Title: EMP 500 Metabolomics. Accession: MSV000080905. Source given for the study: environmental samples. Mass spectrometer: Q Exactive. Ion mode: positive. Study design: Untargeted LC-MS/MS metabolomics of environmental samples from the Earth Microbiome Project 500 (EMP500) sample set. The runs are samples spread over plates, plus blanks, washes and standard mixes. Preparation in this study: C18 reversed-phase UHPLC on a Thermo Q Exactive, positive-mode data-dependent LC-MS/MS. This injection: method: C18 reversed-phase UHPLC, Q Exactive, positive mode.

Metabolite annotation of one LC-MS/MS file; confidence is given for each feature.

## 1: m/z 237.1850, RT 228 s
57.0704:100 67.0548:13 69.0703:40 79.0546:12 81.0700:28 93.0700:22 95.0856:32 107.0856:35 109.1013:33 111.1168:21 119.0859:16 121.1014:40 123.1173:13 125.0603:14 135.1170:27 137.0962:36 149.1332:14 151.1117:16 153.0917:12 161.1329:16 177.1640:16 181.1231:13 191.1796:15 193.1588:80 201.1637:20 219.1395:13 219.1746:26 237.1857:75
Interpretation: C15H25O2+; most likely C15H24O2 as [M+H]+. No structure assigned.
Peak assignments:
  57.0704: C4H9+
  67.0548: C5H7+
  69.0703: C5H9+
  79.0546: C6H7+
  81.0700: C6H9+
  93.0700: C7H9+
  95.0856: C7H11+
  107.0856: C8H11+
  109.1013: C8H13+
  111.1168: C8H15+
  119.0859: C9H11+
  121.1014: C9H13+
  123.1173: C9H15+
  125.0603: C7H9O2+
  135.1170: C10H15+
  137.0962: C9H13O+
  149.1332: C11H17+ (C4H8O2 lost)
  151.1117: C10H15O+ (C5H10O lost)
  153.0917: C9H13O2+ (C6H12 lost)
  161.1329: C12H17+ (C3H8O2 lost)
  177.1640: C13H21+ (C2H4O2 lost)
  181.1231: C11H17O2+ (C4H8 lost)
  191.1796: C14H23+ (CH2O2 lost)
  193.1588: C13H21O+ (C2H4O lost)
  201.1637: C15H21+ (2 H2O lost)
  219.1746: C15H23O+ (H2O lost)
  237.1857: C15H25O2+ (precursor)

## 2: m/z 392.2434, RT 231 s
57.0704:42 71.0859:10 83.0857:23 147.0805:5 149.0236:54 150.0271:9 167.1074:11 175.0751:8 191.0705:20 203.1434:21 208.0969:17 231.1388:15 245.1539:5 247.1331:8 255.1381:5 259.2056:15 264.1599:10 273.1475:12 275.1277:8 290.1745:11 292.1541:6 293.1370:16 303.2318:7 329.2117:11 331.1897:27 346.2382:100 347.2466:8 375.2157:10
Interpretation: Ion formula C22H34NO5+; adduct and structure open.
Peak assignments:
  57.0704: C4H9+
  71.0859: C5H11+
  83.0857: C6H11+
  147.0805: C10H11O+
  149.0236: C8H5O3+
  167.1074: C10H15O2+
  175.0751: C11H11O2+
  191.0705: C11H11O3+
  203.1434: C14H19O+
  208.0969: C11H14NO3+
  231.1388: C15H19O2+
  245.1539: C16H21O2+
  247.1331: C15H19O3+
  259.2056: C18H27O+
  264.1599: C15H22NO3+
  273.1475: C17H21O3+
  275.1277: C16H19O4+
  290.1745: C17H24NO3+
  292.1541: C16H22NO4+
  303.2318: C20H31O2+ (C2H3NO3 lost)
  329.2117: C21H29O3+ (CH5NO2 lost)
  331.1897: C20H27O4+ (C2H7NO lost)
  346.2382: C21H32NO3+ (CH2O2 lost)
  375.2157: C22H31O5+ (NH3 lost)

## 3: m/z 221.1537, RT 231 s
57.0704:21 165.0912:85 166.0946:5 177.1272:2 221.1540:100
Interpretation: C14H21O2+; most likely C14H20O2 as [M+H]+. No structure assigned.
Peak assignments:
  57.0704: C4H9+
  165.0912: C10H13O2+ (C4H8 lost)
  221.1540: C14H21O2+ (precursor)
Chance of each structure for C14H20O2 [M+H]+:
  2,6-Di-tert-butyl-1,4-benzoquinone, CC(C)(C)C1=CC(=O)C=C(C(C)(C)C)C1=O: 16%
  1-(3-tert-butyl-4-hydroxy-5-methylphenyl)propan-2-one, CC(=O)Cc1cc(C)c(O)c(C(C)(C)C)c1: 7%
  CC(C)(C)C1=CC(=O)C(C(C)(C)C)=CC1=O: 4%
  2,2,5,7,8-Pentamethyl-6-chromanol, Cc1c(C)c2c(c(C)c1O)CCC(C)(C)O2: 4%
  none of these: 69%

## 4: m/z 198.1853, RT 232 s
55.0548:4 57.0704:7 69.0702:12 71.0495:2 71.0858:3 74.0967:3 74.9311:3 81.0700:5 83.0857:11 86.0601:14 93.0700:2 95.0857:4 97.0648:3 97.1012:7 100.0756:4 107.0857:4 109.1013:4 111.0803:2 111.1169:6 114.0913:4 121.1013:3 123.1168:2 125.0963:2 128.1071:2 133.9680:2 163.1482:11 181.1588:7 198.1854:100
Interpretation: C12H24NO+; most likely C12H23NO as [M+H]+. No structure assigned.
Peak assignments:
  55.0548: C4H7+
  57.0704: C4H9+
  69.0702: C5H9+
  71.0495: C4H7O+
  71.0858: C5H11+
  74.0967: C4H12N+
  81.0700: C6H9+
  83.0857: C6H11+
  86.0601: C4H8NO+
  93.0700: C7H9+
  95.0857: C7H11+
  97.0648: C6H9O+
  97.1012: C7H13+
  100.0756: C5H10NO+ (C7H14 lost)
  107.0857: C8H11+ (C4H13NO lost)
  109.1013: C8H13+ (C4H11NO lost)
  111.0803: C7H11O+ (C5H13N lost)
  111.1169: C8H15+ (C4H9NO lost)
  114.0913: C6H12NO+ (C6H12 lost)
  121.1013: C9H13+ (C3H11NO lost)
  123.1168: C9H15+ (C3H9NO lost)
  125.0963: C8H13O+ (C4H11N lost)
  128.1071: C7H14NO+ (C5H10 lost)
  163.1482: C12H19+ (H2O + NH3 lost)
  181.1588: C12H21O+ (NH3 lost)
  198.1854: C12H24NO+ (precursor)

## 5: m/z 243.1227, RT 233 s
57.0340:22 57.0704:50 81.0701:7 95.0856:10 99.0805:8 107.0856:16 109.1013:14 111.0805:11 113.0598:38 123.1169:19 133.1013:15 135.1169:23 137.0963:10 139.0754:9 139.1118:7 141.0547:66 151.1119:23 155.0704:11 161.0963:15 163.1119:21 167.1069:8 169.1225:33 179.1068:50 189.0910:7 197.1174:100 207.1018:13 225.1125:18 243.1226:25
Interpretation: Ion formula C12H19O5+; adduct and structure open.
Peak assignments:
  57.0340: C3H5O+
  57.0704: C4H9+
  81.0701: C6H9+
  95.0856: C7H11+
  99.0805: C6H11O+
  107.0856: C8H11+
  109.1013: C8H13+
  111.0805: C7H11O+
  113.0598: C6H9O2+
  123.1169: C9H15+
  133.1013: C10H13+
  135.1169: C10H15+
  137.0963: C9H13O+
  139.0754: C8H11O2+
  139.1118: C9H15O+
  141.0547: C7H9O3+
  151.1119: C10H15O+ (C2H4O4 lost)
  155.0704: C8H11O3+ (C4H8O2 lost)
  161.0963: C11H13O+ (CH6O4 lost)
  163.1119: C11H15O+ (CH4O4 lost)
  167.1069: C10H15O2+ (C2H4O3 lost)
  169.1225: C10H17O2+ (C2H2O3 lost)
  179.1068: C11H15O2+ (CH2O2 + H2O lost)
  189.0910: C12H13O2+ (3 H2O lost)
  197.1174: C11H17O3+ (CH2O2 lost)
  207.1018: C12H15O3+ (2 H2O lost)
  225.1125: C12H17O4+ (H2O lost)
  243.1226: C12H19O5+ (precursor)

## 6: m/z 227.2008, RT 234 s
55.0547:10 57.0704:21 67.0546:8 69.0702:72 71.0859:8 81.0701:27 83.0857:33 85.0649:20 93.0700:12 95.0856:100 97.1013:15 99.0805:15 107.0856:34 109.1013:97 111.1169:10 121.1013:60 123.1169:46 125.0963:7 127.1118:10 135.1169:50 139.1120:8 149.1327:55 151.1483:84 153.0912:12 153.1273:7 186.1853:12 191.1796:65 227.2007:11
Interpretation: C14H27O2+; most likely C14H26O2 as [M+H]+. No structure assigned.
Peak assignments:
  55.0547: C4H7+
  57.0704: C4H9+
  67.0546: C5H7+
  69.0702: C5H9+
  71.0859: C5H11+
  81.0701: C6H9+
  83.0857: C6H11+
  85.0649: C5H9O+
  93.0700: C7H9+
  95.0856: C7H11+
  97.1013: C7H13+
  99.0805: C6H11O+
  107.0856: C8H11+
  109.1013: C8H13+
  111.1169: C8H15+
  121.1013: C9H13+
  123.1169: C9H15+
  125.0963: C8H13O+
  127.1118: C8H15O+
  139.1120: C9H15O+ (C5H12O lost)
  149.1327: C11H17+ (C3H10O2 lost)
  151.1483: C11H19+ (C3H8O2 lost)
  153.1273: C10H17O+ (C4H10O lost)
  191.1796: C14H23+ (2 H2O lost)
  227.2007: C14H27O2+ (precursor)

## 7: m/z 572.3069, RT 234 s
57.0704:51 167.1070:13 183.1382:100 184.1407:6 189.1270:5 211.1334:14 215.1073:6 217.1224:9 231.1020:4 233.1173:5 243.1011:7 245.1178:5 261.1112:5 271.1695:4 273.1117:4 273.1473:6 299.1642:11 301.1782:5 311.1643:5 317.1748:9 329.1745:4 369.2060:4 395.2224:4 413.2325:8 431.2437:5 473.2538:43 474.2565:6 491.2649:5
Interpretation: Unknown.

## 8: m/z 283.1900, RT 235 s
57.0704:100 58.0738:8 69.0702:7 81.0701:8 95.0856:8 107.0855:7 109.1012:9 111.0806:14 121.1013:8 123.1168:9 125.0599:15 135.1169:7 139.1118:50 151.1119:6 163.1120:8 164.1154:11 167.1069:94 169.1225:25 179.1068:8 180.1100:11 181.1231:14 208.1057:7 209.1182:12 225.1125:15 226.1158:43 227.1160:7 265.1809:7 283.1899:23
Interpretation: C16H27O4+; most likely C16H26O4 as [M+H]+. No structure assigned.
Peak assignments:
  57.0704: C4H9+
  69.0702: C5H9+
  81.0701: C6H9+
  95.0856: C7H11+
  107.0855: C8H11+
  109.1012: C8H13+
  111.0806: C7H11O+
  121.1013: C9H13+
  123.1168: C9H15+
  125.0599: C7H9O2+
  135.1169: C10H15+
  139.1118: C9H15O+
  151.1119: C10H15O+
  163.1120: C11H15O+
  167.1069: C10H15O2+
  169.1225: C10H17O2+
  179.1068: C11H15O2+
  181.1231: C11H17O2+
  209.1182: C12H17O3+ (C4H10O lost)
  225.1125: C12H17O4+ (C4H10 lost)
  265.1809: C16H25O3+ (H2O lost)
  283.1899: C16H27O4+ (precursor)

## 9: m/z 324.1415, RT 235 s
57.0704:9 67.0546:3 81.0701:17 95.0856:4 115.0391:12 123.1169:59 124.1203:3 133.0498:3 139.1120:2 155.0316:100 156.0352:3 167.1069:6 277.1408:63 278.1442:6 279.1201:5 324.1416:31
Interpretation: C14H23NNaO6+; most likely C14H23NO6 as [M+Na]+. No structure assigned.
Peak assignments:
  57.0704: C4H9+
  81.0701: C6H9+
  115.0391: C5H7O3+
  123.1169: C9H15+
  155.0316: C5H8NaO4+
  167.1069: C10H15O2+
  279.1201: C13H20NaO5+ (CH3NO lost)
  324.1416: C14H23NNaO6+ (precursor)

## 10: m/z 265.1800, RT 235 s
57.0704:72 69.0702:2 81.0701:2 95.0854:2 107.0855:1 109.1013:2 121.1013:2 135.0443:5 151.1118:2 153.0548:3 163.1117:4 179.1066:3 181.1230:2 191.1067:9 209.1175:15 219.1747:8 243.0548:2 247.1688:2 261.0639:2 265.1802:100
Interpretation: Ion formula C16H25O3+; adduct and structure open.
Peak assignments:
  57.0704: C4H9+
  135.0443: C8H7O2+
  153.0548: C8H9O3+
  163.1117: C11H15O+
  191.1067: C12H15O2+ (C4H10O lost)
  209.1175: C12H17O3+ (C4H8 lost)
  219.1747: C15H23O+ (CH2O2 lost)
  265.1802: C16H25O3+ (precursor)

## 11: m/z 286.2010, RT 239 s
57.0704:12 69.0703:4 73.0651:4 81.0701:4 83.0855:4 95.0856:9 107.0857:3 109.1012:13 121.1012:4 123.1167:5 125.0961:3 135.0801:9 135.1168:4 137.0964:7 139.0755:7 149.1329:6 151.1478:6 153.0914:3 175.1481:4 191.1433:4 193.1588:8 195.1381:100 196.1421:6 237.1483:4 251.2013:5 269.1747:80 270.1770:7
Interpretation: Ion formula C15H28NO4+; adduct and structure open.
Peak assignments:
  57.0704: C4H9+
  69.0703: C5H9+
  95.0856: C7H11+
  109.1012: C8H13+
  123.1167: C9H15+
  135.0801: C9H11O+
  137.0964: C9H13O+
  139.0755: C8H11O2+
  149.1329: C11H17+
  151.1478: C11H19+
  191.1433: C13H19O+ (C2H9NO3 lost)
  193.1588: C13H21O+ (C2H7NO3 lost)
  195.1381: C12H19O2+ (C3H9NO2 lost)
  237.1483: C14H21O3+ (CH7NO lost)
  269.1747: C15H25O4+ (NH3 lost)

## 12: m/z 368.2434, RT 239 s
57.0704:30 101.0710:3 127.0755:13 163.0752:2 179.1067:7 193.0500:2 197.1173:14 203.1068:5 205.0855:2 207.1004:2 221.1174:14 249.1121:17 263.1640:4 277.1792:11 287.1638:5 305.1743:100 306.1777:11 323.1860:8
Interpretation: C20H34NO5+; most likely C20H30O5 as [M+NH4]+. No structure assigned.
Peak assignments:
  57.0704: C4H9+
  127.0755: C7H11O2+
  179.1067: C11H15O2+
  197.1173: C11H17O3+
  221.1174: C13H17O3+
  277.1792: C17H25O3+ (C3H9NO2 lost)
  287.1638: C18H23O3+ (C2H11NO2 lost)
  305.1743: C18H25O4+ (C2H9NO lost)
  323.1860: C18H27O5+ (C2H7N lost)
